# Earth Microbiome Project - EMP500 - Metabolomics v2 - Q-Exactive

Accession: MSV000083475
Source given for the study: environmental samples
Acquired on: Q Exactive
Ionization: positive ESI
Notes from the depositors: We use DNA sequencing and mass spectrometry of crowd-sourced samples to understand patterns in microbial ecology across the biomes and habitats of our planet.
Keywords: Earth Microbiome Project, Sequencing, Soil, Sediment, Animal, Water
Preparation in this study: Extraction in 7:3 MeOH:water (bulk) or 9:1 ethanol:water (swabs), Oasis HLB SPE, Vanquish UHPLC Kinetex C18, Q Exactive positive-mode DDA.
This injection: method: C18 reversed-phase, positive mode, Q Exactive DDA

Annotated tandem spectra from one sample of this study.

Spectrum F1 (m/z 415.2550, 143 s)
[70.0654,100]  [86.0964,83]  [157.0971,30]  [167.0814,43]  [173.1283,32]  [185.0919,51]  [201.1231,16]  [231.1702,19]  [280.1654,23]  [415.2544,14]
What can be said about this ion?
Ion C19H35N4O6+, likely [M+H]+ of C19H34N4O6; structure open. Confidence 1.00.
Assigned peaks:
  m/z 70.0654 C4H8N+
  m/z 86.0964 C5H12N+
  m/z 157.0971 C7H13N2O2+
  m/z 167.0814 C8H11N2O2+
  m/z 173.1283 C8H17N2O2+
  m/z 185.0919 C8H13N2O3+
  m/z 201.1231 C9H17N2O3+
  m/z 231.1702 C11H23N2O3+
  m/z 280.1654 C14H22N3O3+
  m/z 415.2544 C19H35N4O6+ precursor
Chance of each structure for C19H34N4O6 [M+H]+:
  CCC(C)C(NC(=O)C(CO)NC(=O)C1CCCN1)C(=O)NC(C(=O)O)C(C)C (in silico) (0.17)
  CC(C)CC(NC(=O)C(CO)NC(=O)C1CCCN1)C(=O)NC(C(=O)O)C(C)C (in silico) (0.03)
  not listed (0.80)

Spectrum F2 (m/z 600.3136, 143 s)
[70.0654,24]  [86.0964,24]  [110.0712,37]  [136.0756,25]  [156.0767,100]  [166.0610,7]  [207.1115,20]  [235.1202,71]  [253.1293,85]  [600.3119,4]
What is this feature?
Ion C29H42N7O7+, likely [M+H]+ of C29H41N7O7; structure open. Class: Polypeptides. Confidence 0.96.
Assigned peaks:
  m/z 70.0654 C4H8N+
  m/z 86.0964 C5H12N+
  m/z 110.0712 C5H8N3+
  m/z 136.0756 C8H10NO+
  m/z 156.0767 C6H10N3O2+
  m/z 166.0610 C7H8N3O2+
  m/z 207.1115 C9H13N5O+•
  m/z 235.1202 C13H17NO3+•
  m/z 253.1293 C11H17N4O3+
  m/z 600.3119 C29H42N7O7+ precursor

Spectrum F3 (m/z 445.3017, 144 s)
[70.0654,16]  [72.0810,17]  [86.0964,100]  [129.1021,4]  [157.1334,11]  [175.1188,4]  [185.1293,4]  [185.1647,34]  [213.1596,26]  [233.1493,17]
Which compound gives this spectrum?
Ion C21H41N4O6+, likely [M+H]+ of C21H40N4O6; structure open. Confidence 0.97.
Assigned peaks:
  m/z 70.0654 C4H8N+
  m/z 72.0810 C4H10N+
  m/z 86.0964 C5H12N+
  m/z 157.1334 C8H17N2O+
  m/z 175.1188 C6H15N4O2+
  m/z 185.1647 C10H21N2O+
  m/z 213.1596 C11H21N2O2+
  m/z 233.1493 C10H21N2O4+

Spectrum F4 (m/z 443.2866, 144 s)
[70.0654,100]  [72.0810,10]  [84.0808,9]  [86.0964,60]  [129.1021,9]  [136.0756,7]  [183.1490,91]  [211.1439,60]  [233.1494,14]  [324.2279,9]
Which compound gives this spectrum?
Ion C21H39N4O6+, likely [M+H]+ of C21H38N4O6; structure open. Class: Polypeptides. Confidence 0.96.
Assigned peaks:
  m/z 70.0654 C4H8N+
  m/z 72.0810 C4H10N+
  m/z 84.0808 C5H10N+
  m/z 86.0964 C5H12N+
  m/z 129.1021 C6H13N2O+
  m/z 136.0756 C8H10NO+
  m/z 183.1490 C10H19N2O+
  m/z 211.1439 C11H19N2O2+
  m/z 233.1494 C10H21N2O4+
  m/z 324.2279 C17H30N3O3+
Chance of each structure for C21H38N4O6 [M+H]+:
  CCC(C)C(N)C(=O)N1CCCC1C(=O)NC(C(=O)NC(C(=O)O)C(C)O)C(C)CC (in silico) (0.06)
  CCC(C)C(N)C(=O)N1CCCC1C(=O)NC(CC(C)C)C(=O)NC(C(=O)O)C(C)O (in silico) (0.04)
  not listed (0.90)

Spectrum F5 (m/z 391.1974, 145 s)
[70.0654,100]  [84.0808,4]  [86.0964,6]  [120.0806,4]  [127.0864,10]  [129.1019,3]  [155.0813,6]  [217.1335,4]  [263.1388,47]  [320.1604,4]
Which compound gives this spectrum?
Ion C19H27N4O5+, likely [M+H]+ of C19H26N4O5; structure open. Confidence 0.99.
Assigned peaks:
  m/z 70.0654 C4H8N+
  m/z 86.0964 C5H12N+
  m/z 127.0864 C6H11N2O+
  m/z 155.0813 C7H11N2O2+
  m/z 263.1388 C14H19N2O3+
Chance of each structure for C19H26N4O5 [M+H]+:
  CC(N)C(=O)NCC(=O)N1CCCC1C(=O)NC(Cc1ccccc1)C(=O)O (in silico) (0.20)
  not listed (0.80)

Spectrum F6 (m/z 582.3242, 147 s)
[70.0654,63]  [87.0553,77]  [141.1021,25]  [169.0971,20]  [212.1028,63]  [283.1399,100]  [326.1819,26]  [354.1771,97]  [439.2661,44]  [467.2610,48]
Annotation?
Ion C26H44N7O8+, likely [M+H]+ of C26H43N7O8; structure open. Confidence 0.99.
Assigned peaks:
  m/z 70.0654 C4H8N+
  m/z 87.0553 C3H7N2O+
  m/z 141.1021 C7H13N2O+
  m/z 169.0971 C8H13N2O2+
  m/z 212.1028 C9H14N3O3+
  m/z 283.1399 C12H19N4O4+
  m/z 354.1771 C15H24N5O5+
  m/z 439.2661 C20H35N6O5+
  m/z 467.2610 C21H35N6O6+
Chance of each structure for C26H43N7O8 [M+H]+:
  CCC(C)C(NC(=O)C(C)NC(=O)C(CC(N)=O)NC(=O)C1CCCN1C(=O)C(C)N)C(=O)N1CCCC1C(=O)O (in silico) (0.13)
  not listed (0.87)

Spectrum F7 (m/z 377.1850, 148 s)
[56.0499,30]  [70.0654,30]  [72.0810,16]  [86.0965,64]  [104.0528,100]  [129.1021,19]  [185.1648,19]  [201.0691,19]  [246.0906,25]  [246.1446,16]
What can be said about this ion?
Ion C15H29N4O5S+, likely [M+H]+ of C15H28N4O5S; structure open. Confidence 0.92.
Assigned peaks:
  m/z 56.0499 C3H6N+
  m/z 70.0654 C4H8N+
  m/z 72.0810 C4H10N+
  m/z 86.0965 C5H12N+
  m/z 104.0528 C4H10NS+
  m/z 129.1021 C6H13N2O+
  m/z 185.1648 C10H21N2O+
  m/z 201.0691 C8H13N2O2S+
  m/z 246.0906 C9H16N3O3S+
  m/z 246.1446 C10H20N3O4+
Chance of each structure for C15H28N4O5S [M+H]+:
  Met-Asn-Ile, CCC(C)C(NC(=O)C(CC(N)=O)NC(=O)C(N)CCSC)C(=O)O (0.35)
  not listed (0.65)

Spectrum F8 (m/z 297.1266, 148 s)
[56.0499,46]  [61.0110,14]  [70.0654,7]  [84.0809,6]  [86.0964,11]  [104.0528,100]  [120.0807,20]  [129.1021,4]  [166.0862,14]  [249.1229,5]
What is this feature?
H-Met-Phe-OH, C14H20N2O3S, [M+H]+, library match (level 2). SMILES CSCCC(N)C(=O)NC(Cc1ccccc1)C(=O)O.
Assigned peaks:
  m/z 56.0499 C3H6N+
  m/z 61.0110 C2H5S+
  m/z 70.0654 C4H8N+
  m/z 84.0809 C5H10N+
  m/z 86.0964 C5H12N+
  m/z 104.0528 C4H10NS+
  m/z 120.0807 C8H10N+ phenylalanine immonium
  m/z 166.0862 C9H12NO2+
  m/z 249.1229 C13H17N2O3+ (CH4S lost)

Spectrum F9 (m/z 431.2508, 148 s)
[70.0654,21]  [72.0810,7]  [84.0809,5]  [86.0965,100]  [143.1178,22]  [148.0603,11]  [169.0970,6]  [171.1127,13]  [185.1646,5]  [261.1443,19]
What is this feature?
Ion C19H35N4O7+, likely [M+H]+ of C19H34N4O7; structure open. Class: Polypeptides. Confidence 0.95.
Assigned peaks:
  m/z 70.0654 C4H8N+
  m/z 72.0810 C4H10N+
  m/z 84.0809 C5H10N+
  m/z 86.0965 C5H12N+
  m/z 143.1178 C7H15N2O+
  m/z 148.0603 C5H10NO4+
  m/z 169.0970 C8H13N2O2+
  m/z 171.1127 C8H15N2O2+
  m/z 185.1646 C10H21N2O+
  m/z 261.1443 C11H21N2O5+

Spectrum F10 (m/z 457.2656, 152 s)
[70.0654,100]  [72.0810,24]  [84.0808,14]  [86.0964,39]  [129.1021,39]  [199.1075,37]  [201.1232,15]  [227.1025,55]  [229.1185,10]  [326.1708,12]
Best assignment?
Ion C21H37N4O7+, likely [M+H]+ of C21H36N4O7; structure open. Confidence 0.98.
Assigned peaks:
  m/z 70.0654 C4H8N+
  m/z 72.0810 C4H10N+
  m/z 84.0808 C5H10N+
  m/z 86.0964 C5H12N+
  m/z 129.1021 C6H13N2O+
  m/z 199.1075 C9H15N2O3+
  m/z 201.1232 C9H17N2O3+
  m/z 227.1025 C10H15N2O4+
  m/z 229.1185 C10H17N2O4+
  m/z 326.1708 C15H24N3O5+

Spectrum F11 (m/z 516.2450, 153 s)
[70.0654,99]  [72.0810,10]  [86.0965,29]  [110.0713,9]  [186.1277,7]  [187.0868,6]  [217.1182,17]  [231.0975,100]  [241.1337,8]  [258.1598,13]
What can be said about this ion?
Composition C25H34N5O7+; not identified further. Class: Carboxylic acids and derivatives. Confidence 1.00.
Assigned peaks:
  m/z 70.0654 C4H8N+
  m/z 72.0810 C4H10N+
  m/z 86.0965 C5H12N+
  m/z 110.0713 C5H8N3+
  m/z 186.1277 C13H16N+
  m/z 187.0868 C11H11N2O+
  m/z 217.1182 C9H17N2O4+
  m/z 231.0975 C9H15N2O5+
  m/z 241.1337 C15H17N2O+
  m/z 258.1598 C15H20N3O+

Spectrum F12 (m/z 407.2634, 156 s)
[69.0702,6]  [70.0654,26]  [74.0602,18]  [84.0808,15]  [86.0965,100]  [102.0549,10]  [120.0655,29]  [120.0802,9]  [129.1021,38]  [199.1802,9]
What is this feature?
Ion C21H35N4O4+, likely [M+H]+ of C21H34N4O4; structure open. Class: Polypeptides. Confidence 0.94.
Assigned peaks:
  m/z 69.0702 C5H9+
  m/z 70.0654 C4H8N+
  m/z 74.0602 C3H8NO+
  m/z 84.0808 C5H10N+
  m/z 86.0965 C5H12N+
  m/z 102.0549 C4H8NO2+
  m/z 120.0655 C4H10NO3+
  m/z 120.0802 C8H10N+
  m/z 129.1021 C6H13N2O+
  m/z 199.1802 C11H23N2O+
